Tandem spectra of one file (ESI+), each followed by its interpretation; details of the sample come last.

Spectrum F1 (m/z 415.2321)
ions = [(79.055,6.3,"C6H7+"),(81.070,6.5,"C6H9+"),(83.086,22.2,"C6H11+"),(97.102,77.8,"C7H13+"),(98.105,6.9),(107.086,19.9,"C8H11+"),(125.096,100.0),(126.099,9.3),(135.080,8.6,"C9H11O+"),(143.107,5.4,"C8H15O2+"),(153.091,7.3,"C9H13O2+"),(171.101,19.3,"C9H15O3+"),(189.112,73.8,"C9H17O4+"),(190.115,8.6),(227.127,49.7,"C12H19O4+ (C9H16O4 lost)"),(228.131,7.5),(397.222,10.9,"C21H33O7+ (H2O lost)"),(415.232,53.8,"precursor")]
Annotation: Ion formula C21H35O8+; adduct and structure open. Estimated probability 0.94. It comes off at 242 s.

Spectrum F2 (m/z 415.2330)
ions = [(81.070,17.8,"C6H9+"),(83.086,31.2,"C6H11+"),(93.070,13.9,"C7H9+"),(95.086,15.3,"C7H11+"),(97.102,85.3,"C7H13+"),(100.076,43.0),(107.086,30.8,"C8H11+"),(109.101,12.6,"C8H13+"),(118.086,15.8),(125.096,100.0),(135.080,12.3,"C9H11O+"),(171.102,13.4,"C9H15O3+"),(189.112,72.3,"C9H17O4+"),(205.086,11.9,"C12H13O3+"),(227.127,51.6,"C12H19O4+ (C9H16O4 lost)"),(294.279,12.6),(312.289,22.3),(415.234,48.9,"precursor")]
Annotation: Ion formula C21H35O8+; adduct and structure open. Estimated probability 0.94. It comes off at 277 s.

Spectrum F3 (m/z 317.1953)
ions = [(81.070,4.9,"C6H9+"),(83.050,13.0,"C5H7O+"),(93.070,6.4,"C7H9+"),(95.086,6.4,"C7H11+"),(97.065,8.3,"C6H9O+"),(101.060,67.2,"C5H9O2+"),(107.086,7.8,"C8H11+"),(111.044,100.0,"C6H7O2+"),(112.048,7.7),(129.055,66.3,"C6H9O3+ (C10H20O3 lost)"),(130.058,4.9),(135.117,35.5,"C10H15+ (C6H14O6 lost)"),(147.065,23.4,"C6H11O4+ (C10H18O2 lost)"),(153.127,53.5,"C10H17O+ (C6H12O5 lost)"),(154.131,7.4),(171.138,34.3,"C10H19O2+ (C6H10O4 lost)"),(281.174,15.8,"C16H25O4+ (2 H2O lost)"),(299.185,5.6,"C16H27O5+ (H2O lost)")]
Annotation: Likely formula C16H28O6 ([M+H]+, ion C16H29O6+). Estimated probability 0.97. It comes off at 257 s.

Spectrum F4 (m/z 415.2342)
ions = [(81.070,18.1,"C6H9+"),(83.086,27.7,"C6H11+"),(93.070,14.0,"C7H9+"),(95.086,16.4,"C7H11+"),(97.102,84.4,"C7H13+"),(107.086,30.5,"C8H11+"),(109.101,14.0,"C8H13+"),(111.081,10.5,"C7H11O+"),(121.101,12.5,"C9H13+"),(125.096,100.0),(135.080,12.6,"C9H11O+"),(153.091,10.3,"C9H13O2+"),(171.104,12.7),(189.112,69.3,"C9H17O4+"),(227.131,44.6),(297.242,14.6,"C18H33O3+ (C3H2O5 lost)"),(312.289,20.8),(335.222,19.5,"C20H31O4+ (CH4O4 lost)")]
Annotation: Ion formula C21H35O8+; adduct and structure open. Estimated probability 0.94. It comes off at 271 s.

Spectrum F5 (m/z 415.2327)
ions = [(81.070,18.2,"C6H9+"),(83.086,32.5,"C6H11+"),(93.070,16.9,"C7H9+"),(95.086,15.7,"C7H11+"),(97.102,83.9,"C7H13+"),(99.044,26.1,"C5H7O2+"),(107.086,33.5,"C8H11+"),(125.096,100.0),(135.117,20.1,"C10H15+"),(143.070,25.4,"C7H11O3+"),(167.070,27.9,"C9H11O3+"),(171.102,15.6,"C9H15O3+"),(181.050,17.6,"C9H9O4+"),(189.112,80.9,"C9H17O4+"),(227.127,55.3,"C12H19O4+ (C9H16O4 lost)"),(312.289,29.3),(397.221,16.0,"C21H33O7+ (H2O lost)"),(415.233,68.6,"precursor")]
Annotation: Ion formula C21H35O8+; adduct and structure open. Estimated probability 0.94. It comes off at 248 s.

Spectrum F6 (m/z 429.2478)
ions = [(81.070,51.6,"C6H9+"),(83.086,100.0,"C6H11+"),(93.070,47.0,"C7H9+"),(95.086,51.4,"C7H11+"),(97.065,35.3,"C6H9O+"),(97.102,66.5,"C7H13+"),(107.086,50.8,"C8H11+"),(111.081,50.9,"C7H11O+"),(121.101,47.0,"C9H13+"),(125.096,99.7),(135.117,72.9,"C10H15+"),(139.112,38.0,"C9H15O+"),(153.127,34.2,"C10H17O+"),(175.097,42.8,"C8H15O4+"),(189.112,56.7,"C9H17O4+"),(217.146,39.5),(227.127,59.2,"C12H19O4+"),(429.247,85.3,"precursor")]
Annotation: Ion formula C22H37O8+; adduct and structure open. Possibly formed in the source. Estimated probability 0.98. It comes off at 261 s.

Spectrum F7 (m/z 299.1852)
ions = [(81.070,11.2,"C6H9+"),(83.086,100.0,"C6H11+"),(93.070,9.6,"C7H9+"),(95.086,15.0,"C7H11+"),(97.065,9.0,"C6H9O+"),(97.102,26.2,"C7H13+"),(107.049,10.8,"C7H7O+ (C9H20O4 lost)"),(107.086,11.5,"C8H11+ (C8H16O5 lost)"),(111.081,58.6,"C7H11O+ (C9H16O4 lost)"),(121.101,7.8,"C9H13+ (C7H14O5 lost)"),(125.060,9.4,"C7H9O2+ (C9H18O3 lost)"),(125.096,28.6),(129.091,37.5,"C7H13O2+ (C9H14O3 lost)"),(139.075,14.4,"C8H11O2+ (C8H16O3 lost)"),(143.070,13.0,"C7H11O3+ (C9H16O2 lost)"),(157.086,18.7,"C8H13O3+ (C8H14O2 lost)"),(175.096,78.6,"C8H15O4+ (C8H12O lost)"),(189.112,14.1,"C9H17O4+ (C7H10O lost)")]
Annotation: Ion formula probably C16H27O5+. Estimated probability 0.81. It comes off at 251 s.

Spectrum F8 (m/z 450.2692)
ions = [(83.086,6.9,"C6H11+"),(97.102,25.9,"C7H13+"),(107.086,8.3,"C8H11+"),(125.096,43.5),(126.100,4.6),(135.080,4.4,"C9H11O+"),(153.091,4.7,"C9H13O2+"),(171.101,15.1,"C9H15O3+"),(189.112,45.5,"C9H17O4+"),(190.115,4.3),(227.127,100.0,"C12H19O4+"),(228.131,15.3),(245.138,47.4,"C12H21O5+"),(246.141,7.0),(397.222,20.3,"C21H33O7+ (2 H2O + NH3 lost)"),(398.225,6.1),(415.232,58.9,"C21H35O8+ (H2O + NH3 lost)"),(416.235,18.7)]
Annotation: Ion formula probably C21H40NO9+. It comes off at 245 s.

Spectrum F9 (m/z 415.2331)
ions = [(81.070,20.5,"C6H9+"),(83.086,30.3,"C6H11+"),(93.070,18.2,"C7H9+"),(95.086,15.4,"C7H11+"),(97.102,82.2,"C7H13+"),(99.044,17.7,"C5H7O2+"),(101.060,19.2,"C5H9O2+"),(107.086,34.6,"C8H11+"),(109.101,18.6,"C8H13+"),(111.044,16.2,"C6H7O2+"),(125.096,100.0),(149.132,13.5,"C11H17+"),(167.070,27.2,"C9H11O3+"),(171.102,14.3,"C9H15O3+"),(189.112,73.6,"C9H17O4+"),(227.127,45.9,"C12H19O4+ (C9H16O4 lost)"),(312.289,28.5),(415.232,54.2,"precursor")]
Annotation: Ion formula C21H35O8+; adduct and structure open. Estimated probability 0.94. It comes off at 254 s.

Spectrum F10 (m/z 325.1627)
ions = [(76.040,2.0),(81.070,3.5,"C6H9+"),(93.070,2.5,"C7H9+"),(95.086,4.4,"C7H11+"),(99.044,2.5,"C5H7O2+"),(99.081,2.8,"C6H11O+"),(107.086,2.7,"C8H11+"),(109.101,2.8,"C8H13+"),(119.086,2.0,"C9H11+"),(121.101,2.9,"C9H13+"),(123.081,2.1),(135.117,2.4,"C10H15+ (C5H11NaO6 lost)"),(149.060,2.0,"C9H9O2+ (C6H17NaO4 lost)"),(197.117,10.9,"C11H17O3+ (C4H9NaO3 lost)"),(251.200,3.6),(261.185,2.0),(307.195,2.0),(325.162,100.0,"precursor")]
Annotation: Ion formula C15H26NaO6+; adduct and structure open. This ion alone may not settle the call. Estimated probability 0.97. It comes off at 238 s.

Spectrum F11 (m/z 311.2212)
ions = [(81.070,30.9,"C6H9+"),(93.070,28.9,"C7H9+"),(95.086,42.3,"C7H11+"),(99.081,34.0,"C6H11O+"),(107.086,40.1,"C8H11+"),(109.101,40.9,"C8H13+"),(121.101,25.3,"C9H13+ (C9H18O4 lost)"),(123.081,25.6),(125.096,32.4),(133.101,25.6,"C10H13+ (C8H18O4 lost)"),(139.112,36.8,"C9H15O+ (C9H16O3 lost)"),(145.101,24.5,"C11H13+ (C7H18O4 lost)"),(151.112,29.5,"C10H15O+ (C8H16O3 lost)"),(155.106,27.2,"C9H15O2+ (C9H16O2 lost)"),(159.117,33.1,"C12H15+ (C6H16O4 lost)"),(275.204,41.6),(293.210,100.0,"C18H29O3+ (H2O lost)"),(294.213,31.2)]
Annotation: Ion formula C18H31O4+; adduct and structure open. Estimated probability 1.00. It comes off at 247 s.

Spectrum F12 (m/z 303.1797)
ions = [(81.070,9.6,"C6H9+"),(83.086,6.0,"C6H11+"),(87.045,70.3,"C4H7O2+"),(93.070,9.4,"C7H9+"),(95.086,10.1,"C7H11+"),(97.065,13.2,"C6H9O+"),(107.086,12.7,"C8H11+ (C7H16O6 lost)"),(109.101,6.3,"C8H13+ (C7H14O6 lost)"),(111.081,6.2,"C7H11O+ (C8H16O5 lost)"),(115.039,100.0,"C5H7O3+ (C10H20O3 lost)"),(116.042,6.3),(133.050,11.4,"C5H9O4+ (C10H18O2 lost)"),(135.117,57.0,"C10H15+ (C5H12O6 lost)"),(136.120,7.2),(137.060,6.2,"C8H9O2+ (C7H18O4 lost)"),(153.127,91.3,"C10H17O+ (C5H10O5 lost)"),(154.131,13.2),(171.138,31.8,"C10H19O2+ (C5H8O4 lost)")]
Annotation: Likely formula C15H26O6 ([M+H]+, ion C15H27O6+). Estimated probability 0.80. It comes off at 246 s.

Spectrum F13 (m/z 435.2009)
ions = [(81.070,3.5),(95.086,4.3,"C7H11+"),(97.102,6.3,"C7H13+"),(107.086,4.6,"C8H11+"),(125.096,7.7),(165.054,9.0,"C9H9O3+"),(170.117,10.2),(205.086,72.6,"C12H13O3+"),(206.089,10.7),(229.086,11.9,"C14H13O3+"),(247.096,7.2,"C14H15O4+ (C9H16O4 lost)"),(265.107,4.4,"C14H17O5+ (C9H14O3 lost)"),(329.175,4.7,"C20H25O4+ (C3H6O4 lost)"),(357.169,100.0,"C21H25O5+ (C2H6O3 lost)"),(358.172,27.7),(375.179,12.8,"C21H27O6+ (C2H4O2 lost)"),(399.179,14.7,"C23H27O6+ (2 H2O lost)"),(400.182,4.0)]
Annotation: Ion formula C23H31O8+; adduct and structure open. Estimated probability 0.91. It comes off at 275 s.

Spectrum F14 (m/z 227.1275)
ions = [(79.055,27.5,"C6H7+ (C6H12O4 lost)"),(81.070,81.6,"C6H9+ (C6H10O4 lost)"),(83.086,100.0,"C6H11+ (C6H8O4 lost)"),(93.070,43.6,"C7H9+ (C5H10O4 lost)"),(95.086,78.5,"C7H11+ (C5H8O4 lost)"),(97.065,35.9,"C6H9O+ (C6H10O3 lost)"),(97.102,92.4,"C7H13+ (C5H6O4 lost)"),(107.086,91.0,"C8H11+ (C4H8O4 lost)"),(109.101,47.6,"C8H13+ (C4H6O4 lost)"),(111.081,32.4,"C7H11O+ (C5H8O3 lost)"),(121.101,54.5,"C9H13+ (C3H6O4 lost)"),(125.096,64.0),(131.085,24.4,"C10H11+ (C2H8O4 lost)"),(163.148,81.7),(173.132,33.2),(181.159,23.3),(189.112,22.5,"C9H17O4+ (C3H2 lost)"),(227.127,87.0,"precursor")]
Annotation: Ion formula C12H19O4+; adduct and structure open. Possibly formed in the source. Estimated probability 0.99. It comes off at 260 s.

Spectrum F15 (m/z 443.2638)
ions = [(79.055,17.8,"C6H7+"),(81.070,24.5,"C6H9+"),(83.086,29.0,"C6H11+"),(93.070,28.5,"C7H9+"),(95.086,20.7,"C7H11+"),(97.065,23.7,"C6H9O+"),(97.102,80.2,"C7H13+"),(107.086,44.6,"C8H11+"),(121.101,17.0,"C9H13+"),(125.096,100.0),(135.117,87.6,"C10H15+"),(153.127,50.2,"C10H17O+"),(189.112,63.6,"C9H17O4+"),(217.143,62.2,"C11H21O4+"),(227.127,38.7,"C12H19O4+"),(255.159,37.3,"C14H23O4+ (C9H16O4 lost)"),(425.253,23.0,"C23H37O7+ (H2O lost)"),(443.263,87.3,"precursor")]
Annotation: Ion formula C23H39O8+; adduct and structure open. Possibly formed in the source. Estimated probability 0.99. It comes off at 267 s.

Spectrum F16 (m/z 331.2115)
ions = [(81.070,8.8,"C6H9+"),(83.050,15.9,"C5H7O+"),(83.086,13.0,"C6H11+"),(93.070,10.4,"C7H9+"),(95.086,7.6,"C7H11+"),(97.065,7.1,"C6H9O+"),(101.060,82.2,"C5H9O2+"),(107.086,9.5,"C8H11+"),(109.101,13.0,"C8H13+"),(111.044,100.0,"C6H7O2+"),(111.081,6.9,"C7H11O+"),(121.101,7.8,"C9H13+"),(129.055,77.1,"C6H9O3+"),(147.065,54.0,"C6H11O4+ (C11H20O2 lost)"),(149.132,49.7,"C11H17+ (C6H14O6 lost)"),(167.143,47.1,"C11H19O+ (C6H12O5 lost)"),(185.153,38.0,"C11H21O2+ (C6H10O4 lost)"),(295.190,12.7,"C17H27O4+ (2 H2O lost)")]
Annotation: Likely formula C17H30O6 ([M+H]+, ion C17H31O6+). Estimated probability 0.97. It comes off at 276 s.
Candidates for C17H30O6 [M+H]+, with the chance of each: O=C(O)CCCCCCCCCCOC(=O)CCCCC(=O)O (in silico) 0.08; CCCCCCCCC(CC(=O)O)OC(=O)CCCCC(=O)O (in silico) 0.03; not listed 0.89

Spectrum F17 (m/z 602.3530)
ions = [(97.102,19.7,"C7H13+"),(107.086,16.3,"C8H11+"),(125.096,32.5),(135.080,13.5,"C9H11O+"),(142.123,7.5,"C8H16NO+"),(152.107,6.8,"C9H14NO+"),(153.091,17.0,"C9H13O2+"),(170.117,100.0,"C9H16NO2+"),(171.101,6.7,"C9H15O3+"),(171.121,10.2),(188.128,6.4,"C9H18NO3+"),(189.112,21.5,"C9H17O4+"),(227.127,54.3,"C12H19O4+"),(228.131,8.3),(396.238,6.5,"C21H34NO6+"),(397.221,12.4,"C21H33O7+"),(414.248,30.6,"C21H36NO7+ (C9H16O4 lost)"),(415.237,12.9)]
Annotation: Ion formula probably C30H52NO11+. Estimated probability 0.67. It comes off at 274 s.

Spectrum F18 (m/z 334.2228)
ions = [(83.086,46.4,"C6H11+"),(93.070,7.1,"C7H9+"),(95.086,8.4,"C7H11+"),(97.102,16.8,"C7H13+"),(107.086,9.3,"C8H11+"),(109.101,7.0,"C8H13+"),(111.081,39.8,"C7H11O+"),(125.096,30.5),(129.091,75.6,"C7H13O2+"),(143.107,10.1,"C8H15O2+ (C8H17NO4 lost)"),(157.086,18.3,"C8H13O3+ (C8H19NO3 lost)"),(171.101,7.3,"C9H15O3+ (C7H17NO3 lost)"),(175.096,100.0,"C8H15O4+ (C8H17NO2 lost)"),(176.100,11.6),(189.112,36.3,"C9H17O4+ (C7H15NO2 lost)"),(271.205,10.4),(299.184,15.8),(317.210,6.8)]
Annotation: Likely formula C16H28O6 ([M+NH4]+, ion C16H32NO6+). Estimated probability 0.97. It comes off at 250 s.

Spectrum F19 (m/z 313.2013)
ions = [(81.070,12.3,"C6H9+"),(83.050,22.3,"C5H7O+"),(83.086,20.0,"C6H11+"),(93.070,13.2,"C7H9+"),(95.086,11.7,"C7H11+"),(97.065,8.1,"C6H9O+"),(101.060,89.0,"C5H9O2+"),(107.086,13.2,"C8H11+"),(109.101,10.2,"C8H13+"),(111.044,100.0,"C6H7O2+"),(111.081,8.1,"C7H11O+"),(121.101,11.7,"C9H13+ (C8H16O5 lost)"),(129.055,63.7,"C6H9O3+ (C11H20O2 lost)"),(147.065,30.7,"C6H11O4+ (C11H18O lost)"),(149.132,45.1,"C11H17+ (C6H12O5 lost)"),(167.143,32.1,"C11H19O+ (C6H10O4 lost)"),(185.153,10.0,"C11H21O2+ (C6H8O3 lost)"),(227.070,9.8)]
Annotation: Ion formula C17H29O5+; adduct and structure open. Estimated probability 0.99. It comes off at 275 s.

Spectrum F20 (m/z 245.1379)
ions = [(79.055,6.7,"C6H7+ (C6H14O5 lost)"),(81.070,6.9,"C6H9+ (C6H12O5 lost)"),(83.086,19.0,"C6H11+ (C6H10O5 lost)"),(97.102,67.5,"C7H13+ (C5H8O5 lost)"),(98.105,6.5),(107.086,18.9,"C8H11+ (C4H10O5 lost)"),(109.101,5.6,"C8H13+ (C4H8O5 lost)"),(124.087,6.5),(125.096,83.2),(126.099,9.0),(135.080,8.0,"C9H11O+ (C3H10O4 lost)"),(143.107,5.6),(153.091,6.6,"C9H13O2+ (C3H8O3 lost)"),(171.101,14.1,"C9H15O3+ (C3H6O2 lost)"),(189.112,67.9,"C9H17O4+ (C3H4O lost)"),(190.115,8.3),(227.127,16.3),(245.138,100.0,"precursor")]
Annotation: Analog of Diethyl 2-methyl-3-oxosuccinate (CCOC(=O)C(=O)C(C)C(=O)OCC); mass difference +42.0470, +C3H6. So [M+H]+ of C12H20O5. The link is tentative. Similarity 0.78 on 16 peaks. It comes off at 243 s.

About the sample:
Listed for the study as a whole: Homo sapiens, environmental samples
Acquired on: Orbitrap (Q-Exactive)
Study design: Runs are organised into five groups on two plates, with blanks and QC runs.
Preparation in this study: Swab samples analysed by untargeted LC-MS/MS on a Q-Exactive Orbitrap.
Material: swab
Repository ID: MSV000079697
